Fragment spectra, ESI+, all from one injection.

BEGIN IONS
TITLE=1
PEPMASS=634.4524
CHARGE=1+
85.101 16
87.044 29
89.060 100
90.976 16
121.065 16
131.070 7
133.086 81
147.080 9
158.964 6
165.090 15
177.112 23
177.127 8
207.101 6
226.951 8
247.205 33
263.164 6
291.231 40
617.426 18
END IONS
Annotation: C33H60O10, [M+NH4]+: Nonoxynol-9 or an isomer (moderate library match). CCCCCCCCCc1ccc(OCCOCCOCCOCCOCCOCCOCCOCCOCCO)cc1. Elutes at 10.6 min.
Peaks:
  85.101 = C6H13+
  87.044 = C4H7O2+
  89.060 = C4H9O2+
  121.065 = C8H9O+
  131.070 = C6H11O3+
  133.086 = C6H13O3+
  147.080 = C10H11O+
  165.090 = C10H13O2+
  177.112 = C8H17O4+
  247.205 = C17H27O+
  291.231 = C19H31O2+
  617.426 = C33H61O10+ (NH3 lost)

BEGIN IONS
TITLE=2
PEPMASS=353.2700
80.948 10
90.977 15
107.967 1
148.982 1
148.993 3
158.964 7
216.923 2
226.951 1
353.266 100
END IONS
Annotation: Unknown. Elutes at 10.7 min.

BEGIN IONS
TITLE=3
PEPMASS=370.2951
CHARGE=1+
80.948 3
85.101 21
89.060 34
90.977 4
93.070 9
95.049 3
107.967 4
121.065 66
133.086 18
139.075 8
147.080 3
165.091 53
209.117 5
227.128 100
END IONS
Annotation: C21H40NO4+; most likely C21H36O4 as [M+NH4]+. No structure assigned. Class: Phenol ethers. (p = 0.99). Elutes at 10.7 min.
Structure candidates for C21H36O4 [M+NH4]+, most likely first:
  CCCCCCC(C)(C)c1ccc(OCCOCCOCCO)cc1: 0.29
  other: 0.71
Peaks:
  85.101 = C6H13+
  93.070 = C7H9+
  121.065 = C8H9O+
  139.075 = C8H11O2+
  165.091 = C10H13O2+
  227.128 = C12H19O4+

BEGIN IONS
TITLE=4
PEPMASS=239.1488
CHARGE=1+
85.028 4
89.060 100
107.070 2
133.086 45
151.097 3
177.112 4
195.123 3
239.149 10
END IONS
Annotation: The ion is C10H23O6+. Class: Organooxygen compounds. (p = 1.00). Elutes at 10.7 min.
Peaks:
  89.060 = C4H9O2+
  133.086 = C6H13O3+
  177.112 = C8H17O4+ (C2H6O2 lost)
  239.149 = precursor

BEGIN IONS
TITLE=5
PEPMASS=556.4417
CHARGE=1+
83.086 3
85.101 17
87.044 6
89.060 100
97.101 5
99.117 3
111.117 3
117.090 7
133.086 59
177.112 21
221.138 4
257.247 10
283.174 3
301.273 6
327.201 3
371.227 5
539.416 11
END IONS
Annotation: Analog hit: Polidocanol | CCCCCCCCCCCCOCCOCCOCCOCCOCCOCCOCCOCCOCCO | [M+NH4]+ | delta -44.0262 | -C2H4O. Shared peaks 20, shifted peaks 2. Likely C28H58O9, observed as [M+NH4]+. Treat the relationship as a lead only. Elutes at 10.8 min.
Peaks:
  83.086 = C6H11+
  85.101 = C6H13+
  87.044 = C4H7O2+
  89.060 = C4H9O2+
  97.101 = C7H13+
  99.117 = C7H15+
  111.117 = C8H15+
  117.090 = C6H13O2+
  133.086 = C6H13O3+
  177.112 = C8H17O4+
  221.138 = C10H21O5+
  257.247 = C16H33O2+
  283.174 = C12H27O7+
  301.273 = C18H37O3+
  327.201 = C14H31O8+
  371.227 = C16H35O9+
  539.416 = C28H59O9+ (NH3 lost)
